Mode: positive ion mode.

Scan(spectrum="S1", precursor_mz=293.1374, charge_state="1+", mass_to_charge=[275.164, 247.169, 229.158, 157.049, 153.091, 139.075, 135.080, 129.018, 115.039, 107.086], rel_int=[14, 45, 36, 100, 59, 44, 21, 15, 17, 23], ion=["", "", "", "C7H9O4+", "C9H13O2+", "C8H11O2+", "C9H11O+", "C5H5O4+", "C5H7O3+", "C8H11+"])
Interpretation: Ion formula C16H21O5+; adduct and structure open. RT = 8.5 min

Scan(spectrum="S2", precursor_mz=251.1633, charge_state="1+", mass_to_charge=[233.153, 205.158, 149.023, 121.101, 107.086, 105.070, 93.070, 85.065, 79.055, 57.071], rel_int=[18, 20, 21, 26, 15, 25, 19, 66, 17, 100], ion=["C15H21O2+ loss of H2O", "C14H21O+ loss of CH2O2", "", "C9H13+", "C8H11+", "C8H9+", "C7H9+", "C5H9O+", "C6H7+", "C4H9+"])
Interpretation: Ion formula C15H23O3+; adduct and structure open. RT = 8.5 min

Scan(spectrum="S3", precursor_mz=231.1373, charge_state="1+", mass_to_charge=[231.138, 213.127, 208.939, 203.142, 129.055, 105.070, 95.086, 83.086, 83.049, 81.070], rel_int=[100, 15, 32, 45, 12, 13, 12, 13, 28, 22], ion=["C15H19O2+ precursor", "C15H17O+ loss of H2O", "", "C14H19O+ loss of CO", "", "C8H9+", "C7H11+", "C6H11+", "C5H7O+", "C6H9+"])
Interpretation: Ion formula C15H19O2+; adduct and structure open. RT = 8.7 min

Scan(spectrum="S4", precursor_mz=661.3717, charge_state="1+", mass_to_charge=[332.192, 331.189, 314.182, 313.178, 267.174, 256.108, 254.092, 203.106, 185.096, 91.055], rel_int=[7, 48, 9, 100, 8, 2, 4, 14, 30, 3], ion=["", "C20H27O4+", "", "C20H25O3+", "C19H23O+", "", "", "C13H15O2+", "C13H13O+", ""])
Interpretation: Ion formula C40H53O8+; adduct and structure open. RT = 8.7 min

Scan(spectrum="S5", precursor_mz=307.1892, charge_state="1+", mass_to_charge=[289.180, 289.144, 247.169, 243.174, 243.138, 229.159, 201.163, 161.059, 107.086, 93.070], rel_int=[38, 82, 70, 76, 31, 28, 57, 100, 29, 16], ion=["C18H25O3+ loss of H2O", "", "C16H23O2+ loss of C2H4O2", "C17H23O+ loss of CH2O2 + H2O", "C16H19O2+ loss of C2H8O2", "C16H21O+ loss of C2H6O3", "C15H21+", "C10H9O2+", "C8H11+", "C7H9+"])
Interpretation: Ion formula C18H27O4+; adduct and structure open. RT = 8.7 min

Scan(spectrum="S6", precursor_mz=315.1579, charge_state="1+", mass_to_charge=[315.157, 297.184, 269.189, 269.153, 247.132, 227.142, 219.137, 199.075, 188.078, 187.075], rel_int=[11, 9, 17, 10, 10, 10, 32, 8, 8, 100], ion=["C19H23O4+ precursor", "", "", "C18H21O2+ loss of CH2O2", "C15H19O3+ loss of C4H4O", "C16H19O+ loss of C3H4O3", "C14H19O2+ loss of C5H4O2", "C13H11O2+", "", "C12H11O2+"])
Interpretation: Ion formula C19H23O4+; adduct and structure open. RT = 8.8 min

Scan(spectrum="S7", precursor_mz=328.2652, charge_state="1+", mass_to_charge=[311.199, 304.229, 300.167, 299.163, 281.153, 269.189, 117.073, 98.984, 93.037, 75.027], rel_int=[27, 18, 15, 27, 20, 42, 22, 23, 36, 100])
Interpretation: Not annotated. RT = 8.8 min

Scan(spectrum="S8", precursor_mz=301.2157, charge_state="1+", mass_to_charge=[301.216, 283.169, 255.210, 254.197, 254.161, 199.148, 173.132, 133.101, 131.085, 109.101], rel_int=[100, 34, 63, 27, 42, 33, 66, 50, 44, 44], ion=["C20H29O2+ precursor", "", "C19H27+ loss of CH2O2", "", "", "C15H19+", "C13H17+", "C10H13+", "C10H11+", "C8H13+"])
Interpretation: Ion formula C20H29O2+; adduct and structure open. Likely class: Prenol lipids. RT = 8.6 min

Scan(spectrum="S9", precursor_mz=273.0749, charge_state="1+", mass_to_charge=[273.075, 255.064, 228.072, 227.143, 227.070, 199.075, 153.018, 149.023, 147.044, 95.086], rel_int=[67, 16, 7, 17, 85, 77, 100, 39, 25, 6], ion=["C15H13O5+ precursor", "C15H11O4+ loss of H2O", "", "", "C14H11O3+ loss of CH2O2", "C13H11O2+ loss of C2H2O3", "C7H5O4+", "C8H5O3+", "", ""])
Interpretation: Level 3: C15H12O5 | [M+H]+ | Pinobanksin or isomer | O=C1c2c(O)cc(O)cc2OC(c2ccccc2)C1O The isomer O=C1C(O)c2c(O)cc(O)cc2OC1c1ccccc1 fits about as well. RT = 8.7 min

Scan(spectrum="S10", precursor_mz=299.1634, charge_state="1+", mass_to_charge=[299.164, 253.195, 253.159, 211.147, 171.116, 157.101, 155.085, 145.101, 131.085, 109.101], rel_int=[30, 46, 100, 35, 66, 16, 61, 27, 72, 21], ion=["C19H23O3+ precursor", "", "C18H21O+ loss of CH2O2", "C16H19+ loss of C3H4O3", "C13H15+", "C12H13+", "C12H11+", "C11H13+", "C10H11+", "C8H13+"])
Interpretation: Ion formula C19H23O3+; adduct and structure open. RT = 8.6 min

Scan(spectrum="S11", precursor_mz=643.3605, charge_state="1+", mass_to_charge=[332.193, 331.189, 314.182, 313.179, 297.071, 296.067, 267.174, 203.106, 186.098, 185.096], rel_int=[4, 33, 12, 100, 8, 49, 10, 11, 3, 51], ion=["", "C20H27O4+", "", "C20H25O3+", "", "C17H12O5+•", "C19H23O+", "C13H15O2+", "", "C13H13O+"])
Interpretation: Ion formula C40H51O7+; adduct and structure open. Another ion of the same compound would help confirm this. RT = 8.7 min

Scan(spectrum="S12", precursor_mz=239.1633, charge_state="1+", mass_to_charge=[239.163, 221.153, 175.148, 163.075, 123.080, 119.085, 105.034, 103.075, 59.050, 57.071], rel_int=[18, 12, 12, 90, 10, 13, 100, 12, 34, 14], ion=["C14H23O3+ precursor", "C14H21O2+ loss of H2O", "C13H19+ loss of CH2O2 + H2O", "", "C8H11O+", "C9H11+", "C7H5O+", "C5H11O2+", "C3H7O+", "C4H9+"])
Interpretation: Ion formula C14H23O3+; adduct and structure open. RT = 8.5 min

Scan(spectrum="S13", precursor_mz=265.1789, charge_state="1+", mass_to_charge=[233.152, 205.158, 187.148, 145.101, 131.085, 107.086, 105.070, 93.070, 85.065, 67.055], rel_int=[21, 35, 37, 31, 30, 44, 23, 22, 100, 32], ion=["", "C14H21O+ loss of C2H4O2", "C14H19+ loss of C2H6O3", "C11H13+", "C10H11+", "C8H11+", "C8H9+", "C7H9+", "C5H9O+", "C5H7+"])
Interpretation: Ion formula C16H25O3+; adduct and structure open. RT = 8.8 min

Scan(spectrum="S14", precursor_mz=247.0961, charge_state="1+", mass_to_charge=[247.096, 229.085, 205.085, 201.163, 201.127, 191.106, 159.080, 145.101, 131.085, 105.070], rel_int=[21, 100, 12, 10, 15, 10, 10, 13, 24, 16], ion=["C14H15O4+ precursor", "C14H13O3+ loss of H2O", "C12H13O3+ loss of C2H2O", "", "", "C12H15O2+ loss of C2O2", "C11H11O+ loss of C3H4O3", "C11H13+", "C10H11+", "C8H9+"])
Interpretation: C14H15O4+; most likely C14H14O4 as [M+H]+. No structure assigned. RT = 8.8 min.
Chance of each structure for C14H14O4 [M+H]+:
  Torachrysone, COc1cc(O)c2c(O)c(C(C)=O)c(C)cc2c1 (0.40)
  1-(1,8-dihydroxy-5-methoxy-3-methylnaphthalen-2-yl)ethanone, COc1ccc(O)c2c(O)c(C(C)=O)c(C)cc12 (0.04)
  6-acetyl-4-ethyl-5-hydroxy-7-methyl-2H-chromen-2-one, CCc1cc(=O)oc2cc(C)c(C(C)=O)c(O)c12 (0.04)
  other (0.52)

Scan(spectrum="S15", precursor_mz=327.1580, charge_state="1+", mass_to_charge=[327.157, 300.167, 299.163, 283.169, 282.156, 281.153, 223.111, 98.984, 93.037, 75.027], rel_int=[8, 13, 100, 17, 12, 81, 32, 30, 11, 39], ion=["C20H23O4+ precursor", "", "C19H23O3+ loss of CO", "C19H23O2+ loss of CO2", "", "C19H21O2+ loss of CH2O2", "C16H15O+", "", "", ""])
Interpretation: Ion formula C20H23O4+; adduct and structure open. RT = 8.8 min.
Chance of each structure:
  CC12CCCC3(C)C1=C(OC2=O)C(=O)c1cc(C(C)(C)O)ccc13 as [M+H]+ (0.32)
  Cc1cc(=O)c(C)c2c3c1CC1C4CC(C)C(CC2)(C(=O)O4)C31O as [M+H]+ (0.05)
  Cc1c2c3c(cc(=O)c1C)CCC14C(=O)OC(CC1C)C(C2)C34O as [M+H]+ (0.05)
  CC1(C(=O)O)CCCC2(C)C1=C(O)C(=O)c1cc(C(C)(C)O)ccc12 as [M+H-H2O]+ (0.04)
  other (0.54)

Scan(spectrum="S16", precursor_mz=408.2270, charge_state="1+", mass_to_charge=[352.164, 340.163, 339.156, 337.172, 336.169, 323.159, 322.153, 280.107, 269.109, 268.107], rel_int=[13, 24, 10, 9, 61, 7, 39, 7, 13, 100], ion=["C20H22N3O3+ loss of C4H8", "", "", "", "C20H22N3O2+ loss of C4H8O", "", "C19H20N3O2+ loss of C5H10O", "C16H14N3O2+", "", "C15H14N3O2+"])
Interpretation: C24H30N3O3+; most likely C24H29N3O3 as [M+H]+. No structure assigned. RT = 8.8 min

Scan(spectrum="S17", precursor_mz=309.2051, charge_state="1+", mass_to_charge=[291.195, 267.102, 247.168, 245.152, 205.122, 155.070, 153.091, 135.081, 109.065, 107.086], rel_int=[25, 23, 85, 35, 25, 24, 100, 30, 67, 24], ion=["C18H27O3+ loss of H2O", "", "C16H23O2+ loss of C2H6O2", "", "C13H17O2+", "C8H11O3+", "C9H13O2+", "C9H11O+", "C7H9O+", "C8H11+"])
Interpretation: Ion formula C18H29O4+; adduct and structure open. RT = 8.5 min

Scan(spectrum="S18", precursor_mz=299.1996, charge_state="1+", mass_to_charge=[299.200, 253.195, 253.159, 211.148, 197.132, 171.117, 155.085, 145.101, 131.085, 109.101], rel_int=[59, 70, 100, 41, 27, 85, 65, 37, 96, 30], ion=["C20H27O2+ precursor", "C19H25+ loss of CH2O2", "C18H21O+ loss of C2H6O", "C16H19+ loss of C4H8O2", "C15H17+", "C13H15+", "C12H11+", "C11H13+", "C10H11+", "C8H13+"])
Interpretation: Ion formula C20H27O2+; adduct and structure open. RT = 8.6 min

Scan(spectrum="S19", precursor_mz=295.1529, charge_state="1+", mass_to_charge=[254.092, 226.096, 217.122, 211.075, 157.049, 141.091, 123.080, 121.101, 115.039, 81.034], rel_int=[54, 31, 58, 69, 100, 50, 66, 35, 44, 43], ion=["", "", "C14H17O2+ loss of C2H6O3", "C14H11O2+ loss of C2H12O3", "C7H9O4+", "C8H13O2+", "C8H11O+", "C9H13+", "C5H7O3+", "C5H5O+"])
Interpretation: C16H23O5+; most likely C16H22O5 as [M+H]+. No structure assigned. RT = 8.9 min.
Chance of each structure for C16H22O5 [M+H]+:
  Gregatin G1, CCCC1=C(C(=O)OC)C(=O)C(C)(C=CC=CC(C)O)O1 (0.16)
  CCC=CC=CC1(C)OC(CC(C)OC)=C(C(=O)O)C1=O (0.15)
  other (0.69)

Scan(spectrum="S20", precursor_mz=181.1219, charge_state="1+", mass_to_charge=[181.122, 163.111, 135.117, 123.080, 121.101, 107.085, 107.070, 98.962, 89.060, 57.070], rel_int=[100, 22, 20, 11, 14, 12, 16, 9, 39, 10], ion=["C11H17O2+ precursor", "C11H15O+ loss of H2O", "C10H15+ loss of CH2O2", "C8H11O+ loss of C3H6O", "C9H13+ loss of C2H4O2", "C8H11+ loss of C3H6O2", "", "", "", "C4H9+"])
Interpretation: Ion formula C11H17O2+; adduct and structure open. RT = 8.7 min

Scan(spectrum="S21", precursor_mz=322.1537, charge_state="1+", mass_to_charge=[267.095, 266.092, 255.095, 254.092, 253.084, 238.097, 226.097, 157.076, 155.060, 69.070], rel_int=[4, 33, 11, 100, 7, 4, 25, 4, 10, 12], ion=["", "C15H12N3O2+ loss of C4H8", "", "C14H12N3O2+ loss of C5H8", "", "C14H12N3O+ loss of C5H8O", "C13H12N3O+ loss of C6H8O", "C10H9N2+", "C10H7N2+", "C5H9+"])
Interpretation: Ion formula C19H20N3O2+; adduct and structure open. Likely class: Indoles and derivatives. May be an in-source fragment of S16. RT = 8.8 min

Scan(spectrum="S22", precursor_mz=319.2254, charge_state="1+", mass_to_charge=[301.215, 273.220, 255.210, 193.122, 163.075, 151.111, 147.116, 123.117, 109.101, 107.049], rel_int=[43, 93, 100, 25, 40, 24, 25, 32, 34, 76], ion=["C20H29O2+ loss of H2O", "C19H29O+ loss of CH2O2", "C19H27+ loss of CH2O2 + H2O", "", "", "C10H15O+", "C11H15+", "C9H15+", "C8H13+", "C7H7O+"])
Interpretation: Level 3: related to the [M+H-H2O]+ ion of 7-hydroxy-1,4a-dimethyl-9-oxo-7-propan-2-yl-2,3,4,4b,5,6,10,10a-octahydrophenanthrene-1-carboxylic acid, CC(C)C1(O)C=C2C(=O)CC3C(C)(C(=O)O)CCCC3(C)C2CC1, with +H2 (+2.0157 Da). Ion formula C20H31O3+. The link is tentative. RT = 8.7 min

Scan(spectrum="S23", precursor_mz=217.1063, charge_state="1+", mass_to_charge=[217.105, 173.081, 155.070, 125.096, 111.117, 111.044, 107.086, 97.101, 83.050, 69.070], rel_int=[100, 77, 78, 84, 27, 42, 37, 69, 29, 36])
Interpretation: Not annotated. RT = 8.8 min

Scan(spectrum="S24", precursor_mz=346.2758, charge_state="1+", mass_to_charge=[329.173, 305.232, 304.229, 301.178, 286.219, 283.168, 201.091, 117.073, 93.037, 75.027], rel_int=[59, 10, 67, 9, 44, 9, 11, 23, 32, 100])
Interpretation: Not annotated. RT = 8.7 min

Scan(spectrum="S25", precursor_mz=310.1996, charge_state="1+", mass_to_charge=[279.100, 248.172, 247.169, 245.153, 229.158, 153.090, 139.075, 137.059, 131.085, 107.086], rel_int=[16, 14, 100, 14, 30, 39, 23, 17, 13, 14], ion=["", "", "C16H23O2+ loss of CH5NO2", "C16H21O2+ loss of CH7NO2", "C16H21O+ loss of CH7NO3", "C9H13O2+", "C8H11O2+", "C8H9O2+", "C10H11+", "C8H11+"])
Interpretation: C17H28NO4+; most likely C17H24O4 as [M+NH4]+. No structure assigned. RT = 8.4 min

Scan(spectrum="S26", precursor_mz=297.1685, charge_state="1+", mass_to_charge=[251.179, 247.133, 219.137, 203.106, 201.127, 191.143, 173.132, 145.101, 107.086, 105.070], rel_int=[18, 18, 100, 25, 26, 26, 13, 21, 29, 14], ion=["", "C15H19O3+ loss of CH6O2", "C14H19O2+ loss of C2H6O3", "C13H15O2+ loss of C3H10O3", "C14H17O+ loss of C2H8O4", "C13H19O+", "C13H17+", "C11H13+", "C8H11+", "C8H9+"])
Interpretation: C16H25O5+; most likely C16H24O5 as [M+H]+. No structure assigned. RT = 8.8 min

Scan(spectrum="S27", precursor_mz=348.2160, charge_state="1+", mass_to_charge=[332.192, 331.189, 313.179, 285.184, 267.174, 227.142, 204.109, 203.106, 75.027], rel_int=[16, 100, 8, 7, 3, 3, 5, 49, 2], ion=["", "C20H27O4+ loss of NH3", "C20H25O3+ loss of H2O + NH3", "C19H25O2+ loss of CH5NO2", "", "", "", "C13H15O2+", ""])
Interpretation: C20H30NO4+; most likely C20H26O4 as [M+NH4]+. No structure assigned. Likely class: Prenol lipids. RT = 8.6 min.
Chance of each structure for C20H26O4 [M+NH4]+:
  15-Hydroxy-7-oxodehydroabietic acid, CC(C)(O)c1ccc2c(c1)C(=O)CC1C(C)(C(=O)O)CCCC21C (0.17)
  other (0.83)

Scan(spectrum="S28", precursor_mz=293.1163, charge_state="1+", mass_to_charge=[252.109, 251.106, 229.159, 157.049, 146.072, 145.064, 133.049, 129.018, 117.070, 115.039], rel_int=[12, 100, 2, 30, 14, 13, 2, 4, 3, 4], ion=["", "C17H15O2+ loss of C2H2O", "", "", "C10H10O+•", "C10H9O+", "", "", "", "C5H7O3+"])
Interpretation: Ion formula C19H17O3+; adduct and structure open. RT = 8.7 min

Scan(spectrum="S29", precursor_mz=415.2322, charge_state="1+", mass_to_charge=[227.127, 189.112, 171.101, 153.091, 137.059, 135.080, 125.096, 107.086, 97.101, 83.086], rel_int=[69, 28, 71, 17, 17, 19, 100, 38, 78, 21], ion=["C12H19O4+", "C9H17O4+", "C9H15O3+", "C9H13O2+", "C8H9O2+", "C9H11O+", "C8H13O+", "C8H11+", "C7H13+", "C6H11+"])
Interpretation: Ion formula C21H35O8+; adduct and structure open. RT = 8.5 min

Scan(spectrum="S30", precursor_mz=366.2260, charge_state="1+", mass_to_charge=[331.189, 313.178, 303.196, 297.184, 285.184, 267.174, 251.180, 151.075, 149.096, 107.086], rel_int=[61, 21, 31, 96, 100, 32, 26, 15, 16, 22], ion=["C20H27O4+ loss of H2O + NH3", "", "C19H27O3+ loss of CH5NO2", "", "C19H25O2+ loss of CH7NO3", "C19H23O+ loss of CH9NO4", "C19H23+", "C9H11O2+", "C10H13O+", "C8H11+"])
Interpretation: C20H32NO5+; most likely C20H28O5 as [M+NH4]+. No structure assigned. RT = 8.7 min

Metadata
Organisms in the study include: Bacteria, Fungi
Mass spectrometer: Q Exactive Plus
Preparation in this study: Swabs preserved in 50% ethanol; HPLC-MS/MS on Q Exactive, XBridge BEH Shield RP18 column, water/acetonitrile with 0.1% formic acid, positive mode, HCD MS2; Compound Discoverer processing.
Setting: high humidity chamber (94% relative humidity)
Material: building material coupon swab
Project: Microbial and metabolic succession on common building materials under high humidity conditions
Keywords: metabolomics, built environment
